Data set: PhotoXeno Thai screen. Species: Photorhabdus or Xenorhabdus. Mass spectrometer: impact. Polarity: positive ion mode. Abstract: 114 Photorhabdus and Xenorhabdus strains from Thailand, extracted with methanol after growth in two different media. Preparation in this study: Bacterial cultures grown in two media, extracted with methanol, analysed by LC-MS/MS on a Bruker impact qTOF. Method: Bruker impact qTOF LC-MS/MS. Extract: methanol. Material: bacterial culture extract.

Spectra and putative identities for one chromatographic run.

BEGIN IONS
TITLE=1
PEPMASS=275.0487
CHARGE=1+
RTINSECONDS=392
145.0471 8
144.0789 2
144.0437 100 C9H6NO+
132.0104 9 C4H6NO2S+
129.1013 11
117.0517 2
116.0480 13 C8H6N+
END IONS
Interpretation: Likely formula C13H10N2O3S ([M+H]+, ion C13H11N2O3S+).
Possible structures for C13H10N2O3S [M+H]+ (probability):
  Indolokine A4, O=C(C1=NC(C(=O)O)CS1)c1c[nH]c2ccccc12: 0.49
  not listed: 0.51

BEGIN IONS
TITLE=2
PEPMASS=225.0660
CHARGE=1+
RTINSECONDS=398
225.0650 2 C13H9N2O2+ (precursor)
208.0587 7
207.0551 42 C13H7N2O+
197.0714 2 C12H9N2O+
180.0629 13
179.0603 100 C12H7N2+
153.0447 6
152.0486 11 C11H6N+
130.0392 3
128.0484 2 C9H6N+
125.0375 2
END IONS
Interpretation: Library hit: phenazine-1-carboxylic acid; C13H8N2O2; [M+H]+; O=C(O)c1cccc2nc3ccccc3nc12. (Organoheterocyclic compounds / Diazanaphthalenes)

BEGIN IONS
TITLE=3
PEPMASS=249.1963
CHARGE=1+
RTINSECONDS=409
184.0460 2
183.0488 3
182.0492 35
167.0255 3
165.0237 6
152.0531 2
135.0496 2
134.0455 28
120.0797 3
107.0335 2
105.0677 11 C8H9+
103.0527 2
101.1135 7
100.1107 100 C6H14N+
END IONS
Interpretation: Likely formula C15H24N2O ([M+H]+, ion C15H25N2O+).

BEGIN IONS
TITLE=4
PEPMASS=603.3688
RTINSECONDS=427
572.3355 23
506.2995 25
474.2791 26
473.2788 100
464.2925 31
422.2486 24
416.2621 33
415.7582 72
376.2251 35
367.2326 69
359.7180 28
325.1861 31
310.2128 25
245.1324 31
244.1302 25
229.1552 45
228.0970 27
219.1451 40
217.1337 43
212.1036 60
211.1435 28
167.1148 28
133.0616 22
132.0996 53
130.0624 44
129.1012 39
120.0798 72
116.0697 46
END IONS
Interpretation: No confident match or formula.

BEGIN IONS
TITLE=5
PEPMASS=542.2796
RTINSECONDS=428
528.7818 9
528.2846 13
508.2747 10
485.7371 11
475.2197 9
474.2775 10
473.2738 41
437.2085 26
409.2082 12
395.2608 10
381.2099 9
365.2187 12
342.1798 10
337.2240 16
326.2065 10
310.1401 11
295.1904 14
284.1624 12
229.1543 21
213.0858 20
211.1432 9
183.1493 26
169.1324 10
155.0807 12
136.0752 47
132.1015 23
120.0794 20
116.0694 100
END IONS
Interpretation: No annotation.

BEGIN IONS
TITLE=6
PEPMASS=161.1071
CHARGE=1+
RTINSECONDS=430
158.0939 18
146.0633 19
145.0835 18
144.0801 100 C10H10N+
143.0727 31
139.9930 12
139.0016 12
132.9911 15
130.0695 17
129.0434 15
128.0498 12
127.0527 26
123.9890 23
120.0793 29
119.0602 11
117.0690 25 C9H9+
117.0563 35
116.9670 12
116.0475 28 C8H6N+
115.0527 76 C9H7+
107.9596 10
105.0715 13
105.0441 26 C6H5N2+
103.0537 11 C8H7+
102.0314 16 C7H4N+
98.0314 15
96.9583 10
95.0078 14
END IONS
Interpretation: The ion is C10H13N2+.
Possible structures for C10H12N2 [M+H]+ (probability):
  Tryptamine, NCCc1c[nH]c2ccccc12: 0.22
  Anatabine, C1=CCC(c2cccnc2)NC1: 0.10
  not listed: 0.68

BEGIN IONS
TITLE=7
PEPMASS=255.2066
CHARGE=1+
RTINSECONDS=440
255.2061 27 C14H27N2O2+ (precursor)
228.2140 4
227.2112 32 C13H27N2O+
199.1388 2
198.1349 5
196.1701 4
169.1773 8
169.1341 2
168.2049 2
168.1747 51 C11H22N+
154.1206 2
145.0060 4
142.0724 3
141.0654 29 C6H9N2O2+
140.1076 2
134.9550 9
128.1063 49 C7H14NO+
117.0091 4
115.0848 3
113.0699 16 C5H9N2O+
112.1103 9 C7H14N+
110.0947 8 C7H12N+
109.1003 2
101.1133 7
100.1108 100 C6H14N+
99.9829 4
98.0940 2
95.0843 20 C7H11+
END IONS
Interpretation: The ion is C14H27N2O2+. Likely class: Carboxylic acids and derivatives.

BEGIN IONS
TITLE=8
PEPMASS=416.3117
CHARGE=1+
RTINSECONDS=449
416.3109 100 C21H42N3O5+ (precursor)
398.3006 8 C21H40N3O4+
341.2798 3
278.2474 3
270.2061 5 C15H28NO3+
242.2111 3
224.2004 10 C14H26NO+
205.1367 4
204.1338 53 C8H18N3O3+
195.1740 12 C13H23O+
187.1077 7 C8H15N2O3+
186.1233 11 C8H16N3O2+
177.1638 3
169.0970 3
148.1153 6
147.1119 98 C6H15N2O2+
141.1014 6 C7H13N2O+
131.0884 6
130.0854 94 C6H12NO2+
129.1012 93
121.0999 3
101.1061 8 C5H13N2+
97.0998 5 C7H13+
95.0842 3
END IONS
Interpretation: Likely formula C21H41N3O5 ([M+H]+, ion C21H42N3O5+).
Possible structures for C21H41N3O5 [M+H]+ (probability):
  CCCCCCCCCCC(O)CC(=O)NCC(=O)NC(CCCCN)C(=O)O (in silico): 0.20
  not listed: 0.80

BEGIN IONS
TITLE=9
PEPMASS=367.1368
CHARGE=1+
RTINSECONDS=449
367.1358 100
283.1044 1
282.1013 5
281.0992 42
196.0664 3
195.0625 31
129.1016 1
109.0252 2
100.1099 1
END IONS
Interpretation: The ion is C16H24NaO8+.

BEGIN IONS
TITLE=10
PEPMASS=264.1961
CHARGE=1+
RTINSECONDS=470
261.1392 4
246.1847 5 C16H24NO+
183.0930 5
153.1094 6
152.1066 38 C9H14NO+
144.0803 2
135.0990 4
134.0960 17 C9H12N+
130.1222 4 C7H16NO+
128.0633 2
118.0723 8
117.9756 2
117.0691 100 C9H9+
115.0536 13 C9H7+
105.0687 10 C8H9+
96.0881 3
95.0842 68 C7H11+
END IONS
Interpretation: Likely formula C16H25NO2 ([M+H]+, ion C16H26NO2+). Likely class: Benzene and substituted derivatives.

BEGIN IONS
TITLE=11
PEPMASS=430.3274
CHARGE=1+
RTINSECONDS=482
430.3267 87 C22H44N3O5+ (precursor)
412.3160 7 C22H42N3O4+
355.2949 2
292.2622 3
284.2216 4 C16H30NO3+
238.2166 8 C15H28NO+
210.1929 2
209.1897 15 C14H25O+
205.1371 4
204.1341 52
191.1792 3
187.1077 8 C8H15N2O3+
186.1234 12 C8H16N3O2+
169.0967 3
148.1152 7
147.1120 97 C6H15N2O2+
141.1012 6 C7H13N2O+
131.0886 7
130.0853 99 C6H12NO2+
129.1013 100
111.1154 2
101.1060 9 C5H13N2+
97.0998 3
END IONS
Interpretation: Likely formula C22H43N3O5 ([M+H]+, ion C22H44N3O5+). Likely class: Polypeptides.
Possible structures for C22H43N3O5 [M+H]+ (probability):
  CCCCCCCCCCCC(O)CC(=O)NCC(=O)NC(CCCCN)C(=O)O (in silico): 0.22
  not listed: 0.78

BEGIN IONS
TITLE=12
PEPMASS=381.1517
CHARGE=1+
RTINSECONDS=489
381.1517 83 C17H26NaO8+ (precursor)
297.1644 4
296.1208 13
295.1153 100
281.1012 8 C14H17O6+
225.1106 2
210.0803 5
209.0782 49
196.0659 3
195.0624 33
180.1366 2
129.1012 3
95.0859 2
END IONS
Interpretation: Likely formula C17H26O8 ([M+Na]+, ion C17H26NaO8+).
Possible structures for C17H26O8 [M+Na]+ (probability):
  CC1CCC(=O)OC(C)CC(=O)OC(C)CC(=O)OC(C)CC(=O)O1 (in silico): 0.15
  CCC1CC(=O)OC(C)CC(=O)OC(C)CC(=O)OC(C)CC(=O)O1 (in silico): 0.05
  not listed: 0.80

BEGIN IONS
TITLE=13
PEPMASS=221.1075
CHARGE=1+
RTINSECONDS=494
221.1071 47 C15H13N2+ (precursor)
219.0917 15
207.0875 2
206.0836 12
205.0771 4
204.0816 4
161.0708 3
144.0631 11
143.0595 100 C9H7N2+
131.0414 3
130.0391 36
120.0436 4
116.0483 5 C8H6N+
103.0393 2
102.0323 14 C7H4N+
END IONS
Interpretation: Likely formula C15H12N2 ([M+H]+, ion C15H13N2+). Likely class: Diazanaphthalenes.
Possible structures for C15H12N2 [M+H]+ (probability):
  2-methyl-3-phenylquinoxaline, Cc1nc2ccccc2nc1-c1ccccc1: 0.37
  not listed: 0.63

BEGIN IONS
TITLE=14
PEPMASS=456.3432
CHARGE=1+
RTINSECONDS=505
456.3432 100 C24H46N3O5+ (precursor)
438.3317 8 C24H44N3O4+
381.3087 3
310.2365 4 C18H32NO3+
282.2433 6 C17H32NO2+
265.2351 3
264.2316 7 C17H30NO+
235.2052 4 C16H27O+
217.1953 2
205.1371 5
204.1340 52
187.1082 7
186.1240 11
169.0957 2
148.1146 6
147.1122 87 C6H15N2O2+
141.1015 5 C7H13N2O+
133.1002 2
131.0881 4
130.0854 75 C6H12NO2+
129.1012 82
109.0998 5 C8H13+
101.1062 9 C5H13N2+
95.0844 4 C7H11+
END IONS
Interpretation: Likely formula C24H45N3O5 ([M+H]+, ion C24H46N3O5+). Likely class: Carboxylic acids and derivatives.
Possible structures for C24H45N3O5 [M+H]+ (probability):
  CCCCCCC=CCCCCCC(O)CC(=O)NCC(=O)NC(CCCCN)C(=O)O (in silico): 0.17
  not listed: 0.83

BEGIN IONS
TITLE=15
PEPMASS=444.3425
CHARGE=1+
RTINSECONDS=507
444.3423 100 C23H46N3O5+ (precursor)
427.3351 2
426.3322 7 C23H44N3O4+
369.3106 2
306.2788 2
298.2372 4 C17H32NO3+
270.2428 2
252.2317 6 C16H30NO+
223.2051 6 C15H27O+
205.1949 2
205.1372 4
204.1342 45
187.1078 6 C8H15N2O3+
186.1235 10 C8H16N3O2+
169.0968 3
148.1151 6
147.1120 84 C6H15N2O2+
141.1015 4 C7H13N2O+
131.0886 5
130.0853 71 C6H12NO2+
129.1013 75
101.1060 7 C5H13N2+
97.0999 2
END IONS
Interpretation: Likely formula C23H45N3O5 ([M+H]+, ion C23H46N3O5+).
Possible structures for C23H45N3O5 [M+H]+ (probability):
  CCCCCCCCCCCCC(O)CC(=O)NCC(=O)NC(CCCCN)C(=O)O (in silico): 0.22
  not listed: 0.78

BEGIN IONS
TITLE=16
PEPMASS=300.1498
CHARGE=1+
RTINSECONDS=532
300.1487 88 C20H18N3+ (precursor)
223.1060 8
222.1022 49 C14H12N3+
220.0889 2
208.0857 5 C13H10N3+
207.0797 5
195.0918 17 C13H11N2+
184.0943 9
183.0916 100 C12H11N2+
182.0822 4
181.0776 2
169.0786 2
168.0803 11 C12H10N+
167.0738 8
157.0831 3
156.0803 26 C11H10N+
155.0701 6
154.0639 7 C11H8N+
143.0719 3
142.0644 5 C10H8N+
131.0689 3
130.0653 16 C9H8N+
129.0686 20 C10H9+
128.0612 6
117.0562 16
115.0534 5 C9H7+
105.0700 4 C8H9+
105.0441 4
END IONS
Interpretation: Likely formula C20H17N3 ([M+H]+, ion C20H18N3+). Likely class: Indoles and derivatives.
Possible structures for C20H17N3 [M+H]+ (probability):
  c1ccc(Cc2cnc(Cc3c[nH]c4ccccc34)cn2)cc1 (in silico): 0.22
  not listed: 0.78

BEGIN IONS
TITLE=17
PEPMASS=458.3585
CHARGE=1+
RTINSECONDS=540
458.3583 100 C24H48N3O5+ (precursor)
440.3483 5 C24H46N3O4+
312.2531 4 C18H34NO3+
266.2492 3
246.1451 2
237.2202 6 C16H29O+
205.1352 3
204.1340 36
187.1076 4 C8H15N2O3+
186.1237 7
169.0964 2
148.1143 4
147.1122 78 C6H15N2O2+
141.1006 4 C7H13N2O+
131.0892 2
130.0854 65 C6H12NO2+
129.1013 62
101.1060 7 C5H13N2+
97.1001 3 C7H13+
END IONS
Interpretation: Likely formula C24H47N3O5 ([M+H]+, ion C24H48N3O5+).
Possible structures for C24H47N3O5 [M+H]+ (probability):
  CCCCCCCCCCCCCC(O)CC(=O)NCC(=O)NC(CCCCN)C(=O)O (in silico): 0.20
  not listed: 0.80

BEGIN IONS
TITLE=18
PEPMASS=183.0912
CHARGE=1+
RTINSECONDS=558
183.0906 55 C12H11N2+ (precursor)
181.0792 15
168.0686 7
166.0665 6
156.0788 14 C11H10N+
155.0602 22 C10H7N2+
154.0645 22 C11H8N+
153.0532 6
145.0634 6
140.0492 6 C10H6N+
130.0704 7
129.0700 40 C10H9+
128.9607 8
128.0615 100
127.0530 14 C10H7+
126.9668 18
117.0541 9
116.9697 10
116.0570 6
115.0534 20 C9H7+
104.0513 6
103.0522 9 C8H7+
102.0440 9
100.9553 6
100.9301 8
98.9558 7
97.9685 11
95.0741 7
END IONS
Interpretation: Best ion formula, uncertain: C12H11N2+.

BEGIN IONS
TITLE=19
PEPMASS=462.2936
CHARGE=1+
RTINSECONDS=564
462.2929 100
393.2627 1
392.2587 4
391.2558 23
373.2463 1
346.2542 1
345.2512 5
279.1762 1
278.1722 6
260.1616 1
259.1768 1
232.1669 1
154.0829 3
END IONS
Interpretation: Likely formula C23H41N3O5 ([M+Na]+, ion C23H41N3NaO5+). Likely class: Peptidomimetics. This ion alone may not settle the call.

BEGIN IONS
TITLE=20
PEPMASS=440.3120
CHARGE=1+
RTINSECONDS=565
438.1966 28
437.1925 93
413.3188 8
412.3162 68 C22H42N3O4+
369.2754 7
327.2283 8
303.1212 9
300.2370 10
299.2324 49
281.0992 6
271.2012 24 C14H27N2O3+
256.1897 29 C14H26NO3+
253.1914 14 C14H25N2O2+
238.1801 40 C14H24NO2+
228.1950 24 C13H26NO2+
225.1953 20 C13H25N2O+
211.1881 16
210.1845 100 C13H24NO+
203.1400 21
185.1278 7 C9H17N2O2+
158.1172 35 C8H16NO2+
157.1333 6 C8H17N2O+
154.1587 45 C10H20N+
142.1224 11 C8H16NO+
126.0988 8
125.0949 64 C8H13O+
112.1118 13 C7H14N+
97.0998 11 C7H13+
END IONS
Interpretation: Likely formula C23H41N3O5 ([M+H]+, ion C23H42N3O5+). Likely class: Peptidomimetics.

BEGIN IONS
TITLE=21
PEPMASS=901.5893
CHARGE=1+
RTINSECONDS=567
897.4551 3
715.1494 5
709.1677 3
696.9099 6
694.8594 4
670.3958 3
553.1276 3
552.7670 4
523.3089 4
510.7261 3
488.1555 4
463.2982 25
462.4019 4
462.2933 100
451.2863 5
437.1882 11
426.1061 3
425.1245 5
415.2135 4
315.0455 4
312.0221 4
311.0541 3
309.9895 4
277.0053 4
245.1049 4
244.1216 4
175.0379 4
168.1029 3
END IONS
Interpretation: Likely formula C23H41N3O5 ([2M+Na]+, ion C46H82N6NaO10+). Likely class: Peptidomimetics. This ion alone may not settle the call.

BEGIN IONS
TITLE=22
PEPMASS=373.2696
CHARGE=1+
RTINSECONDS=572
355.2545 3
339.2365 2
338.2308 9 C19H32NO4+
292.2263 2
240.2315 4
223.2056 4
205.1938 5 C15H25+
153.1260 2
149.1316 4 C11H17+
139.1113 2
135.1162 7 C10H15+
134.0623 4
133.0596 100 C4H9N2O3+
130.0849 2
125.1311 3
123.1161 3
121.0995 4 C9H13+
116.0337 14 C4H6NO3+
111.0786 2
109.1005 7 C8H13+
107.0841 4 C8H11+
98.0223 3
97.0988 11 C7H13+
97.0625 3
95.0840 7 C7H11+
END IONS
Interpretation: Likely formula C19H36N2O5 ([M+H]+, ion C19H37N2O5+). Likely class: Carboxylic acids and derivatives.
Possible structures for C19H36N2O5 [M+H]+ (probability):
  CCCCCCCCCCCCC(O)CC(=O)NC(CC(N)=O)C(=O)O (in silico): 0.10
  not listed: 0.90
